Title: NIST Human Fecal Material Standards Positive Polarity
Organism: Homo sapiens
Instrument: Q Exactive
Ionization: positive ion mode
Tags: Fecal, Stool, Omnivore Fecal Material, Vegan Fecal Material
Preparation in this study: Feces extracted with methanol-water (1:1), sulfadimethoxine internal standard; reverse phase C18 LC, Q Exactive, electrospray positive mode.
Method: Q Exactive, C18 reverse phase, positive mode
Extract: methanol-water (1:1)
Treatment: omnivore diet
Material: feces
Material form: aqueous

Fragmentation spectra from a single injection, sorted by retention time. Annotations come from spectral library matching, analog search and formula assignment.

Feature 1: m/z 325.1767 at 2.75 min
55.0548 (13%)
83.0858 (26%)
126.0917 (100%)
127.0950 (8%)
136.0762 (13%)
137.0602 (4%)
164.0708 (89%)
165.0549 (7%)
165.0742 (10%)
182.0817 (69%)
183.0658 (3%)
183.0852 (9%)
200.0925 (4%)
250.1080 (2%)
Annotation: Best ion formula, uncertain: C16H25N2O5+. Estimated probability 0.58.
Fragment ions: 182.0817 C9H12NO3+; 165.0549 C9H9O3+; 164.0708 C9H10NO2+; 136.0762 C8H10NO+; 126.0917 C7H12NO+; 83.0858 C6H11+; 55.0548 C4H7+

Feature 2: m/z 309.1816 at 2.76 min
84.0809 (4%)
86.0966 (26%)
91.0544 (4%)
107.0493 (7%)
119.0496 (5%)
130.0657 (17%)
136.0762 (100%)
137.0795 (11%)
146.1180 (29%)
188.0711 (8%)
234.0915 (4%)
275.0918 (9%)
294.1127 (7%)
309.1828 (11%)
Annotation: Likely formula C16H24N2O4 ([M+H]+, ion C16H25N2O4+). Likely class: Carboxylic acids and derivatives. Estimated probability 0.97.
Structure candidates for C16H24N2O4 [M+H]+, most likely first: COC(=O)C(CC(C)C)NC(=O)C(N)Cc1ccc(O)cc1 (in silico) 0.07; CCC(C)C(NC(=O)C(N)Cc1ccc(O)cc1)C(=O)OC (in silico) 0.04; other 0.89
Fragment ions: 309.1828 precursor; 146.1180 C7H16NO2+; 136.0762 C8H10NO+; 130.0657 C9H8N+; 119.0496 C8H7O+; 107.0493 C7H7O+; 91.0544 C7H7+; 86.0966 C5H12N+

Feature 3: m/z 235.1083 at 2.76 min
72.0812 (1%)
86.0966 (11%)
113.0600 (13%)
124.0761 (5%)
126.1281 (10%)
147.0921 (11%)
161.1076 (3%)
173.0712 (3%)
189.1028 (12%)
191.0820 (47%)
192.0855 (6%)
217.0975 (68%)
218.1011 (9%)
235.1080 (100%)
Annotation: The ion is C12H15N2O3+. Estimated probability 1.00.
Fragment ions: 235.1080 precursor; 217.0975 C12H13N2O2+ loss of H2O; 191.0820 C10H11N2O2+ loss of C2H4O; 189.1028 C11H13N2O+ loss of CH2O2; 173.0712 C10H9N2O+ loss of C2H6O2; 161.1076 C10H13N2+ loss of C2H2O3; 147.0921 C9H11N2+ loss of C3H4O3; 124.0761 C7H10NO+; 113.0600 C6H9O2+

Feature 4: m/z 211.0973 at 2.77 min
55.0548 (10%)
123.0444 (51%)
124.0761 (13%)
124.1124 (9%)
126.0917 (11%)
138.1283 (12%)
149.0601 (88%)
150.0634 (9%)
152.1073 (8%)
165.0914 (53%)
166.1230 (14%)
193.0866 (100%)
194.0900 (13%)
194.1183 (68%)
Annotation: Likely formula C11H14O4 ([M+H]+, ion C11H15O4+). Estimated probability 0.99.
Structure candidates for C11H14O4 [M+H]+, most likely first: O=C(O)CCCCc1cc(O)cc(O)c1 0.38; 5-34DiHydroxyPhenylValeric acid, O=C(O)CCCCc1ccc(O)c(O)c1 0.05; 2-(3,5-dihydroxyphenyl)pentanoic acid, CCCC(C(=O)O)c1cc(O)cc(O)c1 0.03; other 0.54
Fragment ions: 193.0866 C11H13O3+ loss of H2O; 165.0914 C10H13O2+ loss of CH2O2; 149.0601 C9H9O2+ loss of C2H6O2; 123.0444 C7H7O2+ loss of C4H8O2; 55.0548 C4H7+

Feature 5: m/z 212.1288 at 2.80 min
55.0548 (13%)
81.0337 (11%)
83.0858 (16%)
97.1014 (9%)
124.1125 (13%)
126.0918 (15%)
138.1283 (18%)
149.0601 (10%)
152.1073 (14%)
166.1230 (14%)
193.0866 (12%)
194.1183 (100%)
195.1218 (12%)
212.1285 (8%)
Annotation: Likely formula C11H17NO3 ([M+H]+, ion C11H18NO3+). Estimated probability 0.82.
Fragment ions: 212.1285 precursor; 194.1183 C11H16NO2+ loss of H2O; 166.1230 C10H16NO+ loss of CH2O2; 152.1073 C9H14NO+ loss of C2H4O2; 149.0601 C9H9O2+ loss of C2H9NO; 138.1283 C9H16N+ loss of C2H2O3; 126.0918 C7H12NO+ loss of C4H6O2; 124.1125 C8H14N+ loss of C3H4O3; 97.1014 C7H13+; 83.0858 C6H11+; 81.0337 C5H5O+; 55.0548 C4H7+

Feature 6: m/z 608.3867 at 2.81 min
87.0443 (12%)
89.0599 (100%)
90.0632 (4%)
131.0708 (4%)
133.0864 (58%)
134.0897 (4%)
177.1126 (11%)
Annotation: [M+NH4]+ of C26H54O14. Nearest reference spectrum HO-PEG13-OH, OCCOCCOCCOCCOCCOCCOCCOCCOCCOCCOCCOCCOCCO; the fit is partial, so an isomer is as likely.
Fragment ions: 177.1126 C8H17O4+; 133.0864 C6H13O3+; 89.0599 C4H9O2+; 87.0443 C4H7O2+

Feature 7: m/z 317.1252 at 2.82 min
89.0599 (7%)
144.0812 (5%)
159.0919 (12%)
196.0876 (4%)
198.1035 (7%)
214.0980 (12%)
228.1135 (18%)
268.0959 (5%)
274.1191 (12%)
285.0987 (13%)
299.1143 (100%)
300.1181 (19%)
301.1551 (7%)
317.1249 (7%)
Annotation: Likely formula C15H16N4O4 ([M+H]+, ion C15H17N4O4+). Likely class: Pteridines and derivatives. Estimated probability 0.94.
Fragment ions: 317.1249 precursor; 299.1143 C15H15N4O3+ loss of H2O; 285.0987 C14H13N4O3+ loss of CH4O; 274.1191 C14H16N3O3+ loss of HNCO; 228.1135 C13H14N3O+ loss of C2H3NO3; 214.0980 C12H12N3O+; 198.1035 C12H12N3+; 196.0876 C12H10N3+; 159.0919 C10H11N2+; 144.0812 C10H10N+

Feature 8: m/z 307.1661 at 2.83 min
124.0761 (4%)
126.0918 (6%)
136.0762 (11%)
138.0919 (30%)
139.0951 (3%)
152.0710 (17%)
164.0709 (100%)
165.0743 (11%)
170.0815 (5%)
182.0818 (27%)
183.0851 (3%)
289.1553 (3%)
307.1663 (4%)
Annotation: The ion is C16H23N2O4+. Estimated probability 0.99.
Fragment ions: 307.1663 precursor; 182.0818 C9H12NO3+; 170.0815 C8H12NO3+; 164.0709 C9H10NO2+; 152.0710 C8H10NO2+; 138.0919 C8H12NO+; 136.0762 C8H10NO+; 126.0918 C7H12NO+
